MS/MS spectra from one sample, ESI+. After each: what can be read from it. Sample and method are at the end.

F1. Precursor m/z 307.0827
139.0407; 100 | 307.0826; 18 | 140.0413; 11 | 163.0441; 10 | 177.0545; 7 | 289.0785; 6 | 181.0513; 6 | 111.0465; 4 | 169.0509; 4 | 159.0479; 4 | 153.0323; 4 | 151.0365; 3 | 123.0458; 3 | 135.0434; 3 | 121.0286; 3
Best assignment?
Neutral formula C15H14O7 ([M+H]+); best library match Epigallocatechin, SMILES Oc1cc(O)c2c(c1)OC(c1cc(O)c(O)c(O)c1)C(O)C2. tR 5.0 min.
Assigned peaks: 123.0458 C7H7O2+ loss of C8H8O5 | 135.0434 C8H7O2+ loss of C7H8O5 | 139.0407 C7H7O3+ loss of C8H8O4 | 169.0509 C8H9O4+ loss of C7H6O3 | 177.0545 C10H9O3+ loss of C5H6O4 | 181.0513 C9H9O4+ (piece *C1Oc2cc(O)cc(O)c2CC1O) | 307.0826 C15H15O7+ precursor

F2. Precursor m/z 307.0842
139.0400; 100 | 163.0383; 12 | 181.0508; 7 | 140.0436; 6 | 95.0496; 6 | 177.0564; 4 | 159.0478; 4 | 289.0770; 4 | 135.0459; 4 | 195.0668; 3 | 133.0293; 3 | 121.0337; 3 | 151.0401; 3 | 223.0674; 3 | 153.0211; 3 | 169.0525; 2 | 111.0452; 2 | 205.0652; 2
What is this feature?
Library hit: Epigallocatechin; C15H14O7; [M+H]+; Oc1cc(O)c2c(c1)OC(c1cc(O)c(O)c(O)c1)C(O)C2. tR 5.1 min.
Assigned peaks: 95.0496 C6H7O+ | 111.0452 C6H7O2+ loss of C9H8O5 | 133.0293 C8H5O2+ loss of C7H10O5 | 135.0459 C8H7O2+ loss of C7H8O5 | 139.0400 C7H7O3+ loss of C8H8O4 | 151.0401 C8H7O3+ loss of C7H8O4 | 163.0383 C9H7O3+ loss of C6H8O4 | 177.0564 C10H9O3+ loss of C5H6O4 | 181.0508 C9H9O4+ (piece *C1Oc2cc(O)cc(O)c2CC1O) | 195.0668 C10H11O4+ loss of C5H4O3

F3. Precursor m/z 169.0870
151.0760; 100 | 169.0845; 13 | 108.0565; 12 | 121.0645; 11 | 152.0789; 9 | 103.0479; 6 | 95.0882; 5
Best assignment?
Likely formula C9H12O3 ([M+H]+, ion C9H13O3+). Estimated probability 0.95. tR 6.1 min.
Chance of each structure for C9H12O3 [M+H]+: 11% (3,5-dimethoxyphenyl)methan-1-ol, COc1cc(CO)cc(OC)c1 | 4% 1,5-dimethyl-8-oxabicyclo[3.2.1]octane-3,6-dione, CC12CC(=O)CC(C)(O1)C(=O)C2 | 85% not listed
Assigned peaks: 121.0645 C8H9O+ loss of CH4O2 | 151.0760 C9H11O2+ loss of H2O | 169.0845 C9H13O3+ precursor

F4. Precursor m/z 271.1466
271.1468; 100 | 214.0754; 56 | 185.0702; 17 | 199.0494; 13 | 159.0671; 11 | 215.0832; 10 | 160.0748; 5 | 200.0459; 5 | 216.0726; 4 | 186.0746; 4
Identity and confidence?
Neutral formula C16H18N2O2 ([M+H]+); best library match Quinolactacin A, SMILES CCC(C)C1NC(=O)c2c1n(C)c1ccccc1c2=O. Compound class: Organoheterocyclic compounds > Quinolines and derivatives. tR 13.6 min.
Assigned peaks: 160.0748 C10H10NO+ loss of C6H9NO | 185.0702 C11H9N2O+ loss of C5H10O | 199.0494 C11H7N2O2+ loss of C5H12 | 215.0832 C12H11N2O2+ (piece *C1NC(=O)c2c1n(C)c1ccccc1c2=O) | 271.1468 C16H19N2O2+ precursor

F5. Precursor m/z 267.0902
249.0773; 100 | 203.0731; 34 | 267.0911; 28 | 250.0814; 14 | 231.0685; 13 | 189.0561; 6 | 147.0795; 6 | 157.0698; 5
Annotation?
Formula only (level 4): C13H15ClN2O2, [M+H]+. tR 15.0 min.
Assigned peaks: 147.0795 C10H11O+ loss of C3H5ClN2O | 231.0685 C13H12ClN2+ loss of 2 H2O | 249.0773 C13H14ClN2O+ loss of H2O | 267.0911 C13H16ClN2O2+ precursor

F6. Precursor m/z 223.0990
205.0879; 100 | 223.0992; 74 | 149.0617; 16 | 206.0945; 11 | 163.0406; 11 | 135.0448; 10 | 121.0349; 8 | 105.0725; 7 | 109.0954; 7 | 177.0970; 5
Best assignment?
Likely formula C12H14O4 ([M+H]+, ion C12H15O4+). Estimated probability 0.96. tR 15.6 min.
Assigned peaks: 135.0448 C8H7O2+ loss of C4H8O2 | 163.0406 C9H7O3+ loss of C3H8O | 205.0879 C12H13O3+ loss of H2O | 223.0992 C12H15O4+ precursor

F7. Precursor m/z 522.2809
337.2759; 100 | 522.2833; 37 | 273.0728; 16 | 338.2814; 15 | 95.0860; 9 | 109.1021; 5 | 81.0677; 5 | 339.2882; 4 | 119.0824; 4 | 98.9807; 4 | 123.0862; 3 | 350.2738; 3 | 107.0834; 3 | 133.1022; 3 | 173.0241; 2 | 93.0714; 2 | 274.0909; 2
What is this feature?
Composition C24H45NO9P+; not identified further. Class: Glycerophospholipids. Estimated probability 0.99. tR 17.1 min.
Assigned peaks: 95.0860 C7H11+ | 109.1021 C8H13+ | 337.2759 C21H37O3+ loss of C3H8NO6P | 339.2882 C21H39O3+ loss of C3H6NO6P | 522.2833 C24H45NO9P+ precursor

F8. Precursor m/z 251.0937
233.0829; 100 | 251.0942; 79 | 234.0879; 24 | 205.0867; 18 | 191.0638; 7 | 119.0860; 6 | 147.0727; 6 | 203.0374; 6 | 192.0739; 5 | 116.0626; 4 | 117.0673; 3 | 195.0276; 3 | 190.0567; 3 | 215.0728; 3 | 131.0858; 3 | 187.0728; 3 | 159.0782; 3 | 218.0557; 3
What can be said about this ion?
Tentative: Citrinin (C13H14O5, [M+H]+), CC1=c2c(C)c(O)c(C(=O)O)c(O)c2=COC1C, or a close isomer. tR 20.2 min.
Assigned peaks: 119.0860 C9H11+ loss of C4H4O5 | 131.0858 C10H11+ loss of C3H4O5 | 205.0867 C12H13O3+ loss of CH2O2 | 215.0728 C13H11O3+ loss of 2 H2O | 233.0829 C13H13O4+ loss of H2O | 251.0942 C13H15O5+ precursor

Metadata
Organisms in the study include: Eurotium cristatum, Cladosporium tenuissimum, Penicillium sp., Penicillium oxalicum
Sample metadata: treatment: EGCG bioconversion by fungus; medium: tea-based medium
Data set: 15 fungal isolates bioconversion EGCG
Keywords: flavan-3-ol B-ring fission analogues, Fuzhuan brick tea, dark teas, solid-state fermentation system, fungi, inclusion complexation
